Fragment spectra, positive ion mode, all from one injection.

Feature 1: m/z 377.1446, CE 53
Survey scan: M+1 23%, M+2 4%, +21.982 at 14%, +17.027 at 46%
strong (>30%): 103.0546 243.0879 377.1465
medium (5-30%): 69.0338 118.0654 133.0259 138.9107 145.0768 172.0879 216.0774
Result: Tentative: Riboflavin (C17H20N4O6, [M+H]+), Cc1cc2nc3c(=O)[nH]c(=O)nc-3n(CC(O)C(O)C(O)CO)c2cc1C, or a close isomer. Class: Organoheterocyclic compounds > Pteridines and derivatives. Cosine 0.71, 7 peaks. Retention 5.5 min.
Fragment ions: 69.0338 C4H5O+; 103.0546 C8H7+; 118.0654 C8H8N+; 145.0768 C9H9N2+; 172.0879 C10H10N3+; 216.0774 C11H10N3O2+ loss of C6H11NO4; 377.1465 C17H21N4O6+ precursor

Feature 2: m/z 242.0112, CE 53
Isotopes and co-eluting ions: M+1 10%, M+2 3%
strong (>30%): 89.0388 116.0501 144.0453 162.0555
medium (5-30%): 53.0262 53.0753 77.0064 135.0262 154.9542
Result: Ion C9H8NO5S+, likely [M+H]+ of C9H7NO5S; structure open. (p = 0.98). Retention 5.5 min.
Structure candidates for C9H7NO5S [M+H]+, most likely first: 2,8-Quinolinediol 2-sulfate, O=S(=O)(O)Oc1ccc2cccc(O)c2n1 (0.07); O=S(=O)(O)Oc1cc(O)c2ccccc2n1 (in silico) (0.04); none of these (0.89)
Fragment ions: 89.0388 C7H5+ loss of C2H3NO5S; 116.0501 C8H6N+ loss of CH2O5S; 135.0262 C8H7S+ loss of CHNO5; 144.0453 C9H6NO+ loss of H2O4S; 162.0555 C9H8NO2+ loss of SO3

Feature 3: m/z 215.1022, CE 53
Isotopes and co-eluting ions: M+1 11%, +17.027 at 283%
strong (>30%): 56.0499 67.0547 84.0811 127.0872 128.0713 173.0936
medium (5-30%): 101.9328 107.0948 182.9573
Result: Composition C9H15N2O4+; not identified further. (p = 1.00). Retention 5.5 min.
Fragment ions: 56.0499 C3H6N+ loss of C6H9NO4; 67.0547 C5H7+ loss of C4H8N2O4; 84.0811 C5H10N+ loss of C4H5NO4; 127.0872 C6H11N2O+ loss of C3H4O3; 128.0713 C6H10NO2+ loss of C3H5NO2; 173.0936 C7H13N2O3+ loss of C2H2O

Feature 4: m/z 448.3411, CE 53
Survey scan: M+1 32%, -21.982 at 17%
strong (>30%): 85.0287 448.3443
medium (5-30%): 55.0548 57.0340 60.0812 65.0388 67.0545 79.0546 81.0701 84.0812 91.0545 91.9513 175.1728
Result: C27H45NO4, [M+H]+: CAR 20:4 or an isomer (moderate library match). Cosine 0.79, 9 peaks. Retention 5.5 min.
Fragment ions: 55.0548 C4H7+; 57.0340 C3H5O+; 60.0812 C3H10N+; 67.0545 C5H7+; 79.0546 C6H7+; 81.0701 C6H9+; 84.0812 C5H10N+; 85.0287 C4H5O2+; 91.0545 C7H7+; 448.3443 C27H46NO4+ precursor

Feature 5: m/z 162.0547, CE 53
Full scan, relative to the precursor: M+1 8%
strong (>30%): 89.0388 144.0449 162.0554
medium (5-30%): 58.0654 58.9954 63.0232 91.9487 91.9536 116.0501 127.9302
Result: Composition C9H8NO2+; not identified further. (p = 1.00). Retention 5.6 min.
Fragment ions: 63.0232 C5H3+ loss of C4H5NO2; 89.0388 C7H5+ loss of C2H3NO2; 116.0501 C8H6N+ loss of CH2O2; 144.0449 C9H6NO+ loss of H2O; 162.0554 C9H8NO2+ precursor

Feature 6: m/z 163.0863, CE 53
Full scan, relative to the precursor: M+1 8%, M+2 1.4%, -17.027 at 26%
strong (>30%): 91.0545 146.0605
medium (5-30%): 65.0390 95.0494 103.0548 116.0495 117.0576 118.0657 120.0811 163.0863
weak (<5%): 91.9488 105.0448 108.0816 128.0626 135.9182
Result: Composition C9H11N2O+; not identified further. (p = 1.00). Retention 5.7 min.
Fragment ions: 65.0390 C5H5+ loss of C4H6N2O; 91.0545 C7H7+ loss of C2H4N2O; 95.0494 C6H7O+ loss of C3H4N2; 103.0548 C8H7+ loss of CH4N2O; 105.0448 C6H5N2+ loss of C3H6O; 116.0495 C8H6N+ loss of CH5NO; 117.0576 C8H7N+•; 118.0657 C8H8N+ loss of CH3NO; 120.0811 C8H10N+ loss of HNCO; 146.0605 C9H8NO+ loss of NH3; 163.0863 C9H11N2O+ precursor

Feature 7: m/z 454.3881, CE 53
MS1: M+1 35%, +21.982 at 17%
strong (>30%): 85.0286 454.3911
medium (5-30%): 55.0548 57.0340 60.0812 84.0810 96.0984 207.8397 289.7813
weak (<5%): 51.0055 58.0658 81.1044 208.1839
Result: Composition C27H52NO4+; not identified further. Likely class: Fatty Acyls. (p = 1.00). Retention 5.7 min.
Fragment ions: 55.0548 C4H7+; 57.0340 C3H5O+; 60.0812 C3H10N+; 84.0810 C5H10N+; 85.0286 C4H5O2+; 454.3911 C27H52NO4+ precursor

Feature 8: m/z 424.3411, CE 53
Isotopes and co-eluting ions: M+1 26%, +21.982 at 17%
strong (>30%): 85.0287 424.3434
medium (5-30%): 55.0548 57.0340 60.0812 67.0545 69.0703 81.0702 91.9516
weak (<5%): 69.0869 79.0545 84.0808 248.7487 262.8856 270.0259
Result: Composition C25H46NO4+; not identified further. Likely class: Fatty Acyls. (p = 1.00). Retention 5.7 min.
Fragment ions: 55.0548 C4H7+; 57.0340 C3H5O+; 60.0812 C3H10N+; 67.0545 C5H7+; 69.0703 C5H9+; 81.0702 C6H9+; 84.0808 C5H10N+; 85.0287 C4H5O2+; 424.3434 C25H46NO4+ precursor

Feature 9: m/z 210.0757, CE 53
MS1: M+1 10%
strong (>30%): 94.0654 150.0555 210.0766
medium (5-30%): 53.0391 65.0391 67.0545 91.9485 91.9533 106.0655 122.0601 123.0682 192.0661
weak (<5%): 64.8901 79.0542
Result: Ion C10H12NO4+, likely [M+H]+ of C10H11NO4; structure open. Likely class: Pyridines and derivatives. (p = 0.88). Retention 5.7 min.
Structure candidates for C10H11NO4 [M+H]+, most likely first: (4-formyl-5-hydroxy-6-methyl-3-pyridinyl)methyl acetate, CC(=O)OCc1cnc(C)c(O)c1C=O (in silico) (0.17); 3-(4-formyl-5-hydroxy-6-methyl-3-pyridinyl)propanoic acid, Cc1ncc(CCC(=O)O)c(C=O)c1O (0.05); none of these (0.78)
Fragment ions: 53.0391 C4H5+ loss of C6H7NO4; 65.0391 C5H5+ loss of C5H7NO4; 67.0545 C5H7+ loss of C5H5NO4; 79.0542 C6H7+ loss of C4H5NO4; 94.0654 C6H8N+ loss of C4H4O4; 106.0655 C7H8N+ loss of C3H4O4; 122.0601 C7H8NO+ loss of C3H4O3; 123.0682 C7H9NO+•; 150.0555 C8H8NO2+ loss of C2H4O2; 192.0661 C10H10NO3+ loss of H2O; 210.0766 C10H12NO4+ precursor

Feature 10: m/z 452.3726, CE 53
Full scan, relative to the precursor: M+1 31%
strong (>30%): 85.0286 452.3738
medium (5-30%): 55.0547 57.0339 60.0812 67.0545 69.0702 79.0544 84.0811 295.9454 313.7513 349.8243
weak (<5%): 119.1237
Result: Composition C27H50NO4+; not identified further. (p = 1.00). Retention 5.7 min.
Fragment ions: 55.0547 C4H7+; 57.0339 C3H5O+; 60.0812 C3H10N+; 67.0545 C5H7+; 69.0702 C5H9+; 79.0544 C6H7+; 84.0811 C5H10N+; 85.0286 C4H5O2+; 452.3738 C27H50NO4+ precursor

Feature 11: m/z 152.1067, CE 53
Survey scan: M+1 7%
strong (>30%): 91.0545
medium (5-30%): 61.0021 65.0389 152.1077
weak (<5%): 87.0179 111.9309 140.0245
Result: Composition C9H14NO+; not identified further. (p = 0.95). Retention 5.7 min.
Fragment ions: 65.0389 C5H5+ loss of C4H9NO; 91.0545 C7H7+ loss of C2H7NO; 152.1077 C9H14NO+ precursor

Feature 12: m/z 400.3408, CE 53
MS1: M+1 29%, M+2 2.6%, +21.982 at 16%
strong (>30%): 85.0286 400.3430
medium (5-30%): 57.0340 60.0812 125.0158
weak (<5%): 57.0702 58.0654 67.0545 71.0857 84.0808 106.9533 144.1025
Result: Composition C23H46NO4+; not identified further. (p = 1.00). Retention 5.8 min.
Fragment ions: 57.0340 C3H5O+; 60.0812 C3H10N+; 85.0286 C4H5O2+; 400.3430 C23H46NO4+ precursor

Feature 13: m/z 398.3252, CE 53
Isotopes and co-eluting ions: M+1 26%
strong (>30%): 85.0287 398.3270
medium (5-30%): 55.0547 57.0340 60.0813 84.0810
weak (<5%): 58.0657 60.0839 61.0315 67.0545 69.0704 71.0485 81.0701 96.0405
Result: Composition C23H44NO4+; not identified further. Likely class: Fatty Acyls. (p = 1.00). Retention 5.8 min.
Fragment ions: 55.0547 C4H7+; 57.0340 C3H5O+; 60.0813 C3H10N+; 81.0701 C6H9+; 84.0810 C5H10N+; 85.0287 C4H5O2+; 398.3270 C23H44NO4+ precursor

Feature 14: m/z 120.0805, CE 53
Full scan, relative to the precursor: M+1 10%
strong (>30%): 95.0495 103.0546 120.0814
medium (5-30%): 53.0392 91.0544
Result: Composition C8H10N+; not identified further. (p = 1.00). Retention 5.8 min.
Fragment ions: 53.0392 C4H5+ loss of C4H5N; 91.0544 C7H7+ loss of CH3N; 103.0546 C8H7+ loss of NH3; 120.0814 C8H10N+ precursor

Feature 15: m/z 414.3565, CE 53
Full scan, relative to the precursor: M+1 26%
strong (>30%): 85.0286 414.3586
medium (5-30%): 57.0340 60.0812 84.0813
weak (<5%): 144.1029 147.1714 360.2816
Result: Composition C24H48NO4+; not identified further. Likely class: Fatty Acyls. (p = 1.00). Retention 5.8 min.
Fragment ions: 57.0340 C3H5O+; 60.0812 C3H10N+; 84.0813 C5H10N+; 85.0286 C4H5O2+; 414.3586 C24H48NO4+ precursor

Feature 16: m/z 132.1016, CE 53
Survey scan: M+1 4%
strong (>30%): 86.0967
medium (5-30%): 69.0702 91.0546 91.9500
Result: Ion C6H14NO2+, likely [M+H]+ of C6H13NO2; structure open. Likely class: Carboxylic acids and derivatives. (p = 0.98). Retention 5.9 min.
Structure candidates for C6H13NO2 [M+H]+, most likely first: Leucine, CC(C)CC(N)C(=O)O (0.09); Isoleucine, CCC(C)C(N)C(=O)O (0.05); Norleucine, CCCCC(N)C(=O)O (0.04); none of these (0.82)
Fragment ions: 69.0702 C5H9+ loss of CH5NO2; 86.0967 C5H12N+ loss of CH2O2

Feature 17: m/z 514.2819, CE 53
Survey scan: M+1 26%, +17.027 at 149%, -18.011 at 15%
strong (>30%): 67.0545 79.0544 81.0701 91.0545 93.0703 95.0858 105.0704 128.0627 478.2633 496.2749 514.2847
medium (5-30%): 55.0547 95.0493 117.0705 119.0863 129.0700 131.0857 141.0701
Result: Precursor ion composition C26H44NO7S+; no structure assigned. Retention 5.9 min.
Fragment ions: 55.0547 C4H7+; 67.0545 C5H7+; 79.0544 C6H7+; 81.0701 C6H9+; 91.0545 C7H7+; 93.0703 C7H9+; 95.0493 C6H7O+; 95.0858 C7H11+; 105.0704 C8H9+; 117.0705 C9H9+; 119.0863 C9H11+; 128.0627 C10H8+•; 129.0700 C10H9+; 131.0857 C10H11+; 141.0701 C11H9+; 478.2633 C26H40NO5S+ loss of 2 H2O; 496.2749 C26H42NO6S+ loss of H2O; 514.2847 C26H44NO7S+ precursor

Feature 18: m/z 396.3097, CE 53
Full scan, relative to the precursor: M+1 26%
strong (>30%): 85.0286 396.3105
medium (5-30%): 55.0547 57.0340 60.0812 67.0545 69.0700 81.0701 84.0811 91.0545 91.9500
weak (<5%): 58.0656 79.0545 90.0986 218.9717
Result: Composition C23H42NO4+; not identified further. Likely class: Fatty Acyls. (p = 1.00). Retention 5.9 min.
Fragment ions: 55.0547 C4H7+; 57.0340 C3H5O+; 58.0656 C3H8N+; 60.0812 C3H10N+; 67.0545 C5H7+; 69.0700 C5H9+; 81.0701 C6H9+; 84.0811 C5H10N+; 85.0286 C4H5O2+; 91.0545 C7H7+; 396.3105 C23H42NO4+ precursor

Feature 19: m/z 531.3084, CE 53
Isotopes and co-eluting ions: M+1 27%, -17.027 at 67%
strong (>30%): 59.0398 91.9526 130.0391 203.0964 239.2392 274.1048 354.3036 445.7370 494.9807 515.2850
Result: Unassigned. Retention 5.9 min.

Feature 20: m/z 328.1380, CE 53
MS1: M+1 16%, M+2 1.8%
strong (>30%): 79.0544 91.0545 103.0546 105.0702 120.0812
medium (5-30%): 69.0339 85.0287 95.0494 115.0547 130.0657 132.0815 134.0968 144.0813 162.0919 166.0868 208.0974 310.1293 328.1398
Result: Ion C15H22NO7+, likely [M+H]+ of C15H21NO7; structure open. (p = 0.99). Retention 6.0 min.
Structure candidates for C15H21NO7 [M+H]+, most likely first: O=CC(NC(Cc1ccccc1)C(=O)O)C(O)C(O)C(O)CO (0.13); O=C(O)C(Cc1ccccc1)NC1OC(CO)C(O)C(O)C1O (in silico) (0.05); none of these (0.82)
Fragment ions: 69.0339 C4H5O+; 79.0544 C6H7+; 85.0287 C4H5O2+; 91.0545 C7H7+; 95.0494 C6H7O+; 103.0546 C8H7+; 105.0702 C8H9+; 115.0547 C9H7+; 120.0812 C8H10N+; 130.0657 C9H8N+ loss of C6H14O7; 132.0815 C9H10N+ loss of C6H12O7; 134.0968 C9H12N+ loss of C6H10O7; 144.0813 C10H10N+ loss of C5H12O7; 162.0919 C10H12NO+ loss of C5H10O6; 166.0868 C9H12NO2+ loss of C6H10O5; 208.0974 C11H14NO3+ loss of C4H8O4; 310.1293 C15H20NO6+ loss of H2O; 328.1398 C15H22NO7+ precursor

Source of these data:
Organism: Rattus norvegicus
Acquired on: Thermo Q Exactive Orbitrap
Study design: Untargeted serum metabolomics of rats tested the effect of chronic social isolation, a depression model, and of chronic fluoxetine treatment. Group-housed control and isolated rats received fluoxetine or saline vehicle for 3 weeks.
Preparation in this study: Serum (100 µL) extracted with cold methanol/acetone/acetonitrile (1:1:1), dried, reconstituted in methanol/acetonitrile; ZIC-HILIC LC-HRMS on Q Exactive Orbitrap, data-dependent MS2, Compound Discoverer.
Sample metadata: treatment: vehicle (saline); time: 3 weeks treatment; material: serum; health: chronic social isolation (depression model)
Data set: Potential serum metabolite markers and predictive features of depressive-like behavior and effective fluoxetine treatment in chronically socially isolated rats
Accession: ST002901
